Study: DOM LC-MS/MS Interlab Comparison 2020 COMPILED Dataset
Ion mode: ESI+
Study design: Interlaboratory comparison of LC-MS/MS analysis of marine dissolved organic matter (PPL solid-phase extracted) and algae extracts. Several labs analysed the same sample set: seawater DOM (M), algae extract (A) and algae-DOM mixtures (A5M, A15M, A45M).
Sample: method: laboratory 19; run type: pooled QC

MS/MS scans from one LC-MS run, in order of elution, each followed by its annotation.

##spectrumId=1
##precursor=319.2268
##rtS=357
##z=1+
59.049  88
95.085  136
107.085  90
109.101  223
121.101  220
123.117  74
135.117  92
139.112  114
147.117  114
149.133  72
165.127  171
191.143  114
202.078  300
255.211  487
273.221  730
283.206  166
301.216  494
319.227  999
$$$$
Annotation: Ion formula C20H31O3+; adduct and structure open. Class: Prenol lipids. Confidence 1.00.
Annotated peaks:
319.227 C20H31O3+ (precursor)
301.216 C20H29O2+ loss of H2O
283.206 C20H27O+ loss of 2 H2O
273.221 C19H29O+ loss of CH2O2
255.211 C19H27+ loss of CH2O2 + H2O
191.143 C13H19O+ loss of C7H12O2
165.127 C11H17O+ loss of C9H14O2
149.133 C11H17+ loss of C9H14O3
147.117 C11H15+ loss of C9H16O3
139.112 C9H15O+ loss of C11H16O2
135.117 C10H15+ loss of C10H16O3
109.101 C8H13+
107.085 C8H11+
95.085 C7H11+
59.049 C3H7O+

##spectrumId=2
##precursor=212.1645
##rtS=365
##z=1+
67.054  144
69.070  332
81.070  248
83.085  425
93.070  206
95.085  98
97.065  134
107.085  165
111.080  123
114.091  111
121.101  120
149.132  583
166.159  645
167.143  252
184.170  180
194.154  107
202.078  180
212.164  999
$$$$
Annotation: Level 3: related to the [M+H-H2O]+ ion of Dodecanedioic acid, O=C(O)CCCCCCCCCCC(=O)O, with +HN -O (-0.9840 Da). That gives C12H22NO2+. Treat the relationship as a lead only.
Annotated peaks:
212.164 C12H22NO2+ (precursor)
167.143 C11H19O+ loss of CH3NO
166.159 C11H20N+ loss of CH2O2
149.132 C11H17+ loss of CH5NO2
114.091 C6H12NO+ loss of C6H10O
111.080 C7H11O+ loss of C5H11NO
107.085 C8H11+ loss of C4H11NO2
97.065 C6H9O+ loss of C6H13NO
95.085 C7H11+ loss of C5H11NO2
93.070 C7H9+ loss of C5H13NO2
83.085 C6H11+ loss of C6H11NO2
81.070 C6H9+ loss of C6H13NO2
69.070 C5H9+ loss of C7H13NO2
67.054 C5H7+ loss of C7H15NO2

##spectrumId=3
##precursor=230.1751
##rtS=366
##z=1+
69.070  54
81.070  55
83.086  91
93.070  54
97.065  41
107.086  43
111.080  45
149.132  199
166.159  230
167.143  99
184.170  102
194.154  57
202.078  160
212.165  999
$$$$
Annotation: Ion C12H24NO3+, likely [M+H]+ of C12H23NO3; structure open. Class: Fatty Acyls. Confidence 0.97.
Annotated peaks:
212.165 C12H22NO2+ loss of H2O
194.154 C12H20NO+ loss of 2 H2O
184.170 C11H22NO+ loss of CH2O2
167.143 C11H19O+ loss of CH5NO2
166.159 C11H20N+ loss of CH2O2 + H2O
149.132 C11H17+ loss of CH7NO3
111.080 C7H11O+ loss of C5H13NO2
107.086 C8H11+ loss of C4H13NO3
97.065 C6H9O+ loss of C6H15NO2
93.070 C7H9+ loss of C5H15NO3
83.086 C6H11+ loss of C6H13NO3
81.070 C6H9+ loss of C6H15NO3
69.070 C5H9+ loss of C7H15NO3
Structure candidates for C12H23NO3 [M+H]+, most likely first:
12-amino-12-oxododecanoic acid, NC(=O)CCCCCCCCCCC(=O)O (in silico), p=0.21
not listed, p=0.79

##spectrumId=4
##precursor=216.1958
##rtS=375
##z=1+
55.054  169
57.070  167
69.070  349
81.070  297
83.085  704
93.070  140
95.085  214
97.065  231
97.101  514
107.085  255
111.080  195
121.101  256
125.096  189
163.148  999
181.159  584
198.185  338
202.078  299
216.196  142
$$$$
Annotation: Ion formula C12H26NO2+; adduct and structure open. Class: Fatty Acyls. Confidence 1.00.
Annotated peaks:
216.196 C12H26NO2+ (precursor)
198.185 C12H24NO+ loss of H2O
181.159 C12H21O+ loss of H2O + NH3
163.148 C12H19+ loss of 2 H2O + NH3
111.080 C7H11O+ loss of C5H15NO
107.085 C8H11+ loss of C4H15NO2
97.101 C7H13+ loss of C5H13NO2
97.065 C6H9O+ loss of C6H17NO
95.085 C7H11+ loss of C5H15NO2
93.070 C7H9+ loss of C5H17NO2
83.085 C6H11+ loss of C6H15NO2
81.070 C6H9+ loss of C6H17NO2
69.070 C5H9+ loss of C7H17NO2
57.070 C4H9+ loss of C8H17NO2
55.054 C4H7+ loss of C8H19NO2

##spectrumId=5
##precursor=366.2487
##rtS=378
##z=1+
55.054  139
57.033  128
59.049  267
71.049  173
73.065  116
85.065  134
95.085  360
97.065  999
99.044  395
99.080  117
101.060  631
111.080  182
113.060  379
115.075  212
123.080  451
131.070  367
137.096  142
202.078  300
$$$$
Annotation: Ion C17H36NO7+, likely [M+NH4]+ of C17H32O7; structure open. Confidence 0.90.
Annotated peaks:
131.070 C6H11O3+
115.075 C6H11O2+
113.060 C6H9O2+
111.080 C7H11O+
101.060 C5H9O2+
99.080 C6H11O+
99.044 C5H7O2+
97.065 C6H9O+
95.085 C7H11+
85.065 C5H9O+
73.065 C4H9O+
71.049 C4H7O+
59.049 C3H7O+
57.033 C3H5O+
55.054 C4H7+

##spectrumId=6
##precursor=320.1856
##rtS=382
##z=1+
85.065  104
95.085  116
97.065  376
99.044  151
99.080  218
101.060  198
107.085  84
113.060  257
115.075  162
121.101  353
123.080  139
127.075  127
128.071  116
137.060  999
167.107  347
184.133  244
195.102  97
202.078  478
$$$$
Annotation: Ion C18H26NO4+, likely [M+H]+ of C18H25NO4; structure open. Class: Phenols. Confidence 0.92.
Annotated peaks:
195.102 C11H15O3+ loss of C7H11NO
184.133 C10H18NO2+ loss of C8H8O2
167.107 C10H15O2+ loss of C8H11NO2
137.060 C8H9O2+ loss of C10H17NO2
128.071 C6H10NO2+ loss of C12H16O2
127.075 C7H11O2+ loss of C11H15NO2
115.075 C6H11O2+
113.060 C6H9O2+
107.085 C8H11+
101.060 C5H9O2+
99.080 C6H11O+
99.044 C5H7O2+
97.065 C6H9O+
95.085 C7H11+
85.065 C5H9O+

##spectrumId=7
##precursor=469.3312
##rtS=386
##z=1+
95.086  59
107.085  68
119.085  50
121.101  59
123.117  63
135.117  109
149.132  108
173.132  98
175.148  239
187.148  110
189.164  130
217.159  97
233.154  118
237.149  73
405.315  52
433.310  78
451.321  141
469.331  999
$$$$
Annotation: Ion formula C30H45O4+; adduct and structure open. Confidence 1.00.
Annotated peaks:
469.331 C30H45O4+ (precursor)
451.321 C30H43O3+ loss of H2O
433.310 C30H41O2+ loss of 2 H2O
405.315 C29H41O+ loss of CH2O2 + H2O
237.149 C14H21O3+
233.154 C15H21O2+
217.159 C15H21O+
189.164 C14H21+
187.148 C14H19+
175.148 C13H19+
173.132 C13H17+
149.132 C11H17+
135.117 C10H15+
119.085 C9H11+
107.085 C8H11+
95.086 C7H11+

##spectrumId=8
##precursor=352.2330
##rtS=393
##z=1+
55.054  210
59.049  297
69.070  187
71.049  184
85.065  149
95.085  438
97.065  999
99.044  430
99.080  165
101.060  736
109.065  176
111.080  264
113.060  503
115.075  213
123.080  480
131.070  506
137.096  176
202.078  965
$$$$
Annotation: Ion C16H34NO7+, likely [M+NH4]+ of C16H30O7; structure open. Class: Organooxygen compounds. Confidence 0.93.
Annotated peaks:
131.070 C6H11O3+
115.075 C6H11O2+
113.060 C6H9O2+
111.080 C7H11O+
109.065 C7H9O+
101.060 C5H9O2+
99.080 C6H11O+
99.044 C5H7O2+
97.065 C6H9O+
95.085 C7H11+
85.065 C5H9O+
71.049 C4H7O+
69.070 C5H9+
59.049 C3H7O+
55.054 C4H7+

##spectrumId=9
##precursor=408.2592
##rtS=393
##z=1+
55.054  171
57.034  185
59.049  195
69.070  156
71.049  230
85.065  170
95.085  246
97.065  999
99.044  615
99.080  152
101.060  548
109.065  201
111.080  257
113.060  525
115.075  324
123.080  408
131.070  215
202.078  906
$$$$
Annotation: Ion C19H38NO8+, likely [M+NH4]+ of C19H34O8; structure open. Confidence 0.95.
Annotated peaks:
131.070 C6H11O3+
115.075 C6H11O2+
113.060 C6H9O2+
111.080 C7H11O+
109.065 C7H9O+
101.060 C5H9O2+
99.080 C6H11O+
99.044 C5H7O2+
97.065 C6H9O+
95.085 C7H11+
85.065 C5H9O+
71.049 C4H7O+
69.070 C5H9+
59.049 C3H7O+
57.034 C3H5O+
55.054 C4H7+

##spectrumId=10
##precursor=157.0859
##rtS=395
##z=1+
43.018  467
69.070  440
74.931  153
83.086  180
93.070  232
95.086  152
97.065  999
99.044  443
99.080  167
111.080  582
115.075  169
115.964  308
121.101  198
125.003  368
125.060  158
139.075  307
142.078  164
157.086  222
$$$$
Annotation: Ion formula C8H13O3+; adduct and structure open. Confidence 1.00.
Annotated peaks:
157.086 C8H13O3+ (precursor)
139.075 C8H11O2+ loss of H2O
125.060 C7H9O2+ loss of CH4O
115.075 C6H11O2+ loss of C2H2O
111.080 C7H11O+ loss of CH2O2
99.080 C6H11O+ loss of C2H2O2
99.044 C5H7O2+ loss of C3H6O
97.065 C6H9O+ loss of C2H4O2
95.086 C7H11+ loss of CH2O3
93.070 C7H9+ loss of CH2O2 + H2O
83.086 C6H11+ loss of C2H2O3
69.070 C5H9+ loss of C3H4O3
43.018 C2H3O+ loss of C6H10O2

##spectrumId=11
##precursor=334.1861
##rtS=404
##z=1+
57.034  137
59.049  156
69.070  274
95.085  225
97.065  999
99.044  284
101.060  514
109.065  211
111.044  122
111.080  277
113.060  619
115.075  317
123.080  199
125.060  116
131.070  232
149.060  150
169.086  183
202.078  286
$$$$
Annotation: Ion C15H28NO7+, likely [M+NH4]+ of C15H24O7; structure open. Confidence 0.91.
Annotated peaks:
169.086 C9H13O3+ loss of C6H15NO4
149.060 C9H9O2+ loss of C6H19NO5
131.070 C6H11O3+
125.060 C7H9O2+
115.075 C6H11O2+
113.060 C6H9O2+
111.080 C7H11O+
111.044 C6H7O2+
109.065 C7H9O+
101.060 C5H9O2+
99.044 C5H7O2+
97.065 C6H9O+
95.085 C7H11+
69.070 C5H9+
59.049 C3H7O+
57.034 C3H5O+

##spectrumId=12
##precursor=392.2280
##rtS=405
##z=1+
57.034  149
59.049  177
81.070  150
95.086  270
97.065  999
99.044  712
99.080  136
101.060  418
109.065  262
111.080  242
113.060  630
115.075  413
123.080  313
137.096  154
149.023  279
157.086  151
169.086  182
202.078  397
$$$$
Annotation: Ion C18H34NO8+, likely [M+NH4]+ of C18H30O8; structure open. Confidence 0.96.
Annotated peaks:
169.086 C9H13O3+
157.086 C8H13O3+
149.023 C8H5O3+
115.075 C6H11O2+
113.060 C6H9O2+
111.080 C7H11O+
109.065 C7H9O+
101.060 C5H9O2+
99.080 C6H11O+
99.044 C5H7O2+
97.065 C6H9O+
95.086 C7H11+
81.070 C6H9+
59.049 C3H7O+
57.034 C3H5O+
Structure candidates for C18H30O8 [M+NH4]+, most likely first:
CC(OCC1CO1)C(OCC1CO1)C(OCC1CO1)C(C)OCC1CO1, p=0.07
C(OCC(COCC1CO1)C(COCC1CO1)COCC1CO1)C1CO1, p=0.04
not listed, p=0.89

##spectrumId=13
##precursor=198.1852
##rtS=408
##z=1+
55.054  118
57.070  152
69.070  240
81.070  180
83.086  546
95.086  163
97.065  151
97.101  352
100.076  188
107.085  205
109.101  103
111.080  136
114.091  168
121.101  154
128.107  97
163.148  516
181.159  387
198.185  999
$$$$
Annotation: Ion formula C12H24NO+; adduct and structure open. Confidence 1.00.
Annotated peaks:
198.185 C12H24NO+ (precursor)
181.159 C12H21O+ loss of NH3
163.148 C12H19+ loss of H2O + NH3
128.107 C7H14NO+ loss of C5H10
114.091 C6H12NO+ loss of C6H12
111.080 C7H11O+ loss of C5H13N
109.101 C8H13+ loss of C4H11NO
107.085 C8H11+ loss of C4H13NO
100.076 C5H10NO+ loss of C7H14
97.101 C7H13+ loss of C5H11NO
97.065 C6H9O+ loss of C6H15N
95.086 C7H11+ loss of C5H13NO
83.086 C6H11+ loss of C6H13NO
81.070 C6H9+ loss of C6H15NO
69.070 C5H9+ loss of C7H15NO
57.070 C4H9+ loss of C8H15NO
55.054 C4H7+ loss of C8H17NO

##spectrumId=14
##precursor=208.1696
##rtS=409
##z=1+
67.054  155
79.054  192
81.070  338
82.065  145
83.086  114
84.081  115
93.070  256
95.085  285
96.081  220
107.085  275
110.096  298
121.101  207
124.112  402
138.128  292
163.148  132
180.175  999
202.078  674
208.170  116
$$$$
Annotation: Ion formula C13H22NO+; adduct and structure open. Confidence 0.97.
Annotated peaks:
208.170 C13H22NO+ (precursor)
180.175 C12H22N+ loss of CO
163.148 C12H19+ loss of CH3NO
138.128 C9H16N+ loss of C4H6O
124.112 C8H14N+ loss of C5H8O
110.096 C7H12N+ loss of C6H10O
107.085 C8H11+ loss of C5H11NO
96.081 C6H10N+ loss of C7H12O
95.085 C7H11+ loss of C6H11NO
93.070 C7H9+ loss of C6H13NO
84.081 C5H10N+ loss of C8H12O
83.086 C6H11+ loss of C7H11NO
82.065 C5H8N+ loss of C8H14O
81.070 C6H9+ loss of C7H13NO
79.054 C6H7+ loss of C7H15NO
67.054 C5H7+ loss of C8H15NO

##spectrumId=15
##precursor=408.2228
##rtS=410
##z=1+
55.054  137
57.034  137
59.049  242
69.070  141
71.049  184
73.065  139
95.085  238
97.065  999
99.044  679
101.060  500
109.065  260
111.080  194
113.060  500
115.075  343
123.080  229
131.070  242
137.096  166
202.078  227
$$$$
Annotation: Ion C18H34NO9+, likely [M+NH4]+ of C18H30O9; structure open. Confidence 0.98.
Annotated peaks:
131.070 C6H11O3+
115.075 C6H11O2+
113.060 C6H9O2+
111.080 C7H11O+
109.065 C7H9O+
101.060 C5H9O2+
99.044 C5H7O2+
97.065 C6H9O+
95.085 C7H11+
73.065 C4H9O+
71.049 C4H7O+
69.070 C5H9+
59.049 C3H7O+
57.034 C3H5O+
55.054 C4H7+

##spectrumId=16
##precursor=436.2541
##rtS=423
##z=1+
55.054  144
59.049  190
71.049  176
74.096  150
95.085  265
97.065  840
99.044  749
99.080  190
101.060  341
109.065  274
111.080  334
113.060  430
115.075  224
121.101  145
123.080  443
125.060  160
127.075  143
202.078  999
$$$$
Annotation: Ion C20H38NO9+, likely [M+NH4]+ of C20H34O9; structure open. Confidence 0.92.
Annotated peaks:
127.075 C7H11O2+
125.060 C7H9O2+
115.075 C6H11O2+
113.060 C6H9O2+
111.080 C7H11O+
109.065 C7H9O+
101.060 C5H9O2+
99.080 C6H11O+
99.044 C5H7O2+
97.065 C6H9O+
95.085 C7H11+
71.049 C4H7O+
59.049 C3H7O+
55.054 C4H7+

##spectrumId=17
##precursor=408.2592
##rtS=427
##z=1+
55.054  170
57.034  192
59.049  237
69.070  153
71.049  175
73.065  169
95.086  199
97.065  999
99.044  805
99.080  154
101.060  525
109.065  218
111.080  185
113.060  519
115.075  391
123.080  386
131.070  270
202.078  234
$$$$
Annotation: Ion C19H38NO8+, likely [M+NH4]+ of C19H34O8; structure open. Confidence 0.96.
Annotated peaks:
131.070 C6H11O3+
115.075 C6H11O2+
113.060 C6H9O2+
111.080 C7H11O+
109.065 C7H9O+
101.060 C5H9O2+
99.080 C6H11O+
99.044 C5H7O2+
97.065 C6H9O+
95.086 C7H11+
73.065 C4H9O+
71.049 C4H7O+
69.070 C5H9+
59.049 C3H7O+
57.034 C3H5O+
55.054 C4H7+

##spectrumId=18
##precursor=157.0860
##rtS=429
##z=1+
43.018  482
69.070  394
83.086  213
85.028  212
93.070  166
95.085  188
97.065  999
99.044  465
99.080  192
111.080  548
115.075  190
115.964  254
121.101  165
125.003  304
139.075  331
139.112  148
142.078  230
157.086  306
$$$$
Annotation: Ion formula C8H13O3+; adduct and structure open. Confidence 1.00.
Annotated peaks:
157.086 C8H13O3+ (precursor)
139.075 C8H11O2+ loss of H2O
115.075 C6H11O2+ loss of C2H2O
111.080 C7H11O+ loss of CH2O2
99.080 C6H11O+ loss of C2H2O2
99.044 C5H7O2+ loss of C3H6O
97.065 C6H9O+ loss of C2H4O2
95.085 C7H11+ loss of CH2O3
93.070 C7H9+ loss of CH2O2 + H2O
85.028 C4H5O2+ loss of C4H8O
83.086 C6H11+ loss of C2H2O3
69.070 C5H9+ loss of C3H4O3
43.018 C2H3O+ loss of C6H10O2

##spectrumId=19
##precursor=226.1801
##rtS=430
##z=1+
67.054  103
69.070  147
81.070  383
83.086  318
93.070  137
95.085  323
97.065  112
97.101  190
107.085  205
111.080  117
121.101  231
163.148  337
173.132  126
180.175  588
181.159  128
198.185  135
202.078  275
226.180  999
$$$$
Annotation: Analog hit: FA 13:1;O2 | [M+H-H2O]+ | delta -0.9840 | +HN -O. Ion formula C13H24NO2+. Treat the relationship as a lead only.
Annotated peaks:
226.180 C13H24NO2+ (precursor)
181.159 C12H21O+ loss of CH3NO
180.175 C12H22N+ loss of CH2O2
163.148 C12H19+ loss of CH5NO2
111.080 C7H11O+ loss of C6H13NO
107.085 C8H11+ loss of C5H13NO2
97.101 C7H13+ loss of C6H11NO2
97.065 C6H9O+ loss of C7H15NO
95.085 C7H11+ loss of C6H13NO2
93.070 C7H9+ loss of C6H15NO2
83.086 C6H11+ loss of C7H13NO2
81.070 C6H9+ loss of C7H15NO2
69.070 C5H9+ loss of C8H15NO2
67.054 C5H7+ loss of C8H17NO2

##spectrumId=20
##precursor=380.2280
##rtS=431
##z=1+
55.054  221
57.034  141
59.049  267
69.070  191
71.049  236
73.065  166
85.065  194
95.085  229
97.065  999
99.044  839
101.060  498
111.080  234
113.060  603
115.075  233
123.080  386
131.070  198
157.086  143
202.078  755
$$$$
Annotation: Ion C17H34NO8+, likely [M+NH4]+ of C17H30O8; structure open. Confidence 0.95.
Annotated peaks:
157.086 C8H13O3+
131.070 C6H11O3+
115.075 C6H11O2+
113.060 C6H9O2+
111.080 C7H11O+
101.060 C5H9O2+
99.044 C5H7O2+
97.065 C6H9O+
95.085 C7H11+
85.065 C5H9O+
73.065 C4H9O+
71.049 C4H7O+
69.070 C5H9+
59.049 C3H7O+
57.034 C3H5O+
55.054 C4H7+

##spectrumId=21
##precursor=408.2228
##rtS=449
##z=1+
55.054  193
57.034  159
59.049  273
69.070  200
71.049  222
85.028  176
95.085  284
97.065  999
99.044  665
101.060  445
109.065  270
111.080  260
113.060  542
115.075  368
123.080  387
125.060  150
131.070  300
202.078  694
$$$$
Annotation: Ion C18H34NO9+, likely [M+NH4]+ of C18H30O9; structure open. Confidence 0.97.
Annotated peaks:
131.070 C6H11O3+
125.060 C7H9O2+
115.075 C6H11O2+
113.060 C6H9O2+
111.080 C7H11O+
109.065 C7H9O+
101.060 C5H9O2+
99.044 C5H7O2+
97.065 C6H9O+
95.085 C7H11+
85.028 C4H5O2+
71.049 C4H7O+
69.070 C5H9+
59.049 C3H7O+
57.034 C3H5O+
55.054 C4H7+

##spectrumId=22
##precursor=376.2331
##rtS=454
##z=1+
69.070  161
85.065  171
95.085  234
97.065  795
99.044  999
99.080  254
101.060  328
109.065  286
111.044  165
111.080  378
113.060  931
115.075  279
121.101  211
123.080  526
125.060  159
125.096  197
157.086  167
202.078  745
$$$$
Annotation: Ion C18H34NO7+, likely [M+NH4]+ of C18H30O7; structure open. Confidence 0.92.
Annotated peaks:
157.086 C8H13O3+
125.060 C7H9O2+
115.075 C6H11O2+
113.060 C6H9O2+
111.080 C7H11O+
111.044 C6H7O2+
109.065 C7H9O+
101.060 C5H9O2+
99.080 C6H11O+
99.044 C5H7O2+
97.065 C6H9O+
95.085 C7H11+
85.065 C5H9O+
69.070 C5H9+

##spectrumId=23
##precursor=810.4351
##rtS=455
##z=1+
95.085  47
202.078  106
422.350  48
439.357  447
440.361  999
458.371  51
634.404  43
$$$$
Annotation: No confident match or formula.

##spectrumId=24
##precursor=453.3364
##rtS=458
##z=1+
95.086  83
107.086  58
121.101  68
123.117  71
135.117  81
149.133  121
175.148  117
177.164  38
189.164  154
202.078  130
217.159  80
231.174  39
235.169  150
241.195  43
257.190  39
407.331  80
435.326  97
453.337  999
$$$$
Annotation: Ion formula C30H45O3+; adduct and structure open. Class: Prenol lipids. Confidence 1.00.
Annotated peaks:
453.337 C30H45O3+ (precursor)
435.326 C30H43O2+ loss of H2O
407.331 C29H43O+ loss of CH2O2
257.190 C18H25O+ loss of C12H20O2
241.195 C18H25+
235.169 C15H23O2+
231.174 C16H23O+
217.159 C15H21O+
189.164 C14H21+
177.164 C13H21+
175.148 C13H19+
149.133 C11H17+
135.117 C10H15+
107.086 C8H11+
95.086 C7H11+

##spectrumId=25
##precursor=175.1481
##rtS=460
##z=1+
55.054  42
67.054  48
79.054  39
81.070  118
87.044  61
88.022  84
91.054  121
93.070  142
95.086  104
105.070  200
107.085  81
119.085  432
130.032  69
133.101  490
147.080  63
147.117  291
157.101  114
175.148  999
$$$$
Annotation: Ion formula C13H19+; adduct and structure open. Confidence 1.00.
Annotated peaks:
175.148 C13H19+ (precursor)
147.117 C11H15+ loss of C2H4
133.101 C10H13+ loss of C3H6
119.085 C9H11+ loss of C4H8
107.085 C8H11+ loss of C5H8
105.070 C8H9+ loss of C5H10
95.086 C7H11+ loss of C6H8
93.070 C7H9+ loss of C6H10
91.054 C7H7+ loss of C6H12
81.070 C6H9+ loss of C7H10
79.054 C6H7+ loss of C7H12
67.054 C5H7+ loss of C8H12
55.054 C4H7+ loss of C9H12
Structure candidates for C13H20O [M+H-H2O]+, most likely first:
2,5,5-trimethyl-1,3,6,7-tetrahydronaphthalen-2-ol, CC1(O)CC=C2C(=CCCC2(C)C)C1, p=0.12
CC1=CC2=CC(O)CC(C)(C)C2CC1 (in silico), p=0.03
not listed, p=0.85

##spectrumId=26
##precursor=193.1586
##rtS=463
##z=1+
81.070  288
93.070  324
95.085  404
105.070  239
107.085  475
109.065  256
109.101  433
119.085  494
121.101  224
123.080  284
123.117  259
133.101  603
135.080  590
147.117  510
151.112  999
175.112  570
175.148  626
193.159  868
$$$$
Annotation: Ion formula C13H21O+; adduct and structure open. May be an in-source fragment. Confidence 1.00.
Annotated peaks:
193.159 C13H21O+ (precursor)
175.148 C13H19+ loss of H2O
151.112 C10H15O+ loss of C3H6
147.117 C11H15+ loss of C2H6O
135.080 C9H11O+ loss of C4H10
133.101 C10H13+ loss of C3H8O
119.085 C9H11+ loss of C4H10O
109.101 C8H13+ loss of C5H8O
109.065 C7H9O+ loss of C6H12
107.085 C8H11+ loss of C5H10O
105.070 C8H9+ loss of C5H12O
95.085 C7H11+ loss of C6H10O
93.070 C7H9+ loss of C6H12O
81.070 C6H9+ loss of C7H12O

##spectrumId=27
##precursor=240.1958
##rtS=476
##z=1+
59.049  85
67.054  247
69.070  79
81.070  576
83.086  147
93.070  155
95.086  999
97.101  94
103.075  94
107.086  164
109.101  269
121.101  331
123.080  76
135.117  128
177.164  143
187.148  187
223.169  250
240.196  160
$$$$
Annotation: Ion formula C14H26NO2+; adduct and structure open. Confidence 0.99.
Annotated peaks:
240.196 C14H26NO2+ (precursor)
223.169 C14H23O2+ loss of NH3
187.148 C14H19+ loss of 2 H2O + NH3
177.164 C13H21+ loss of CH5NO2
135.117 C10H15+ loss of C4H11NO2
109.101 C8H13+ loss of C6H13NO2
107.086 C8H11+ loss of C6H15NO2
103.075 C5H11O2+ loss of C9H15N
97.101 C7H13+ loss of C7H13NO2
95.086 C7H11+ loss of C7H15NO2
93.070 C7H9+ loss of C7H17NO2
83.086 C6H11+ loss of C8H15NO2
81.070 C6H9+ loss of C8H17NO2
69.070 C5H9+ loss of C9H17NO2
67.054 C5H7+ loss of C9H19NO2
59.049 C3H7O+ loss of C11H19NO

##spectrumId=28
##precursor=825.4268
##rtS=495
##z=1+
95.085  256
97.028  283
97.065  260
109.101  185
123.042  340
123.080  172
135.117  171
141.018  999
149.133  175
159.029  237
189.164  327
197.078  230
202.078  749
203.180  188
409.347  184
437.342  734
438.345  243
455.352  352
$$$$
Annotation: Ion C42H65O16+, likely [M+H]+ of C42H64O16; structure open. Confidence 0.93.
Annotated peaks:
455.352 C30H47O3+
437.342 C30H45O2+
409.347 C29H45O+
203.180 C15H23+
189.164 C14H21+
159.029 C6H7O5+
149.133 C11H17+
141.018 C6H5O4+
135.117 C10H15+
109.101 C8H13+
97.065 C6H9O+
97.028 C5H5O2+
95.085 C7H11+

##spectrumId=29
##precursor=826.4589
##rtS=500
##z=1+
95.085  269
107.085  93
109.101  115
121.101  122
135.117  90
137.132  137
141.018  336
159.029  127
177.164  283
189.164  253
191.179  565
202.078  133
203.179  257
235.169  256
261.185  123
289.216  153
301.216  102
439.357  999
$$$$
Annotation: Level 3: related to the [M+NH4]+ ion of Zingibroside R1, CC1(C)CCC2(C(=O)O)CCC3(C)C(=CCC4C5(C)CCC(OC6OC(C(=O)O)C(O)C(O)C6OC6OC(CO)C(O)C(O)C6O)C(C)(C)C5CCC43C)C2C1, with +O -H2 (+13.9793 Da). So [M+NH4]+ of C42H64O15. The scaffold is a hypothesis.
Annotated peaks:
439.357 C30H47O2+
261.185 C17H25O2+
235.169 C15H23O2+
203.179 C15H23+
191.179 C14H23+
189.164 C14H21+
177.164 C13H21+
159.029 C6H7O5+
141.018 C6H5O4+
137.132 C10H17+
135.117 C10H15+
109.101 C8H13+
107.085 C8H11+
95.085 C7H11+
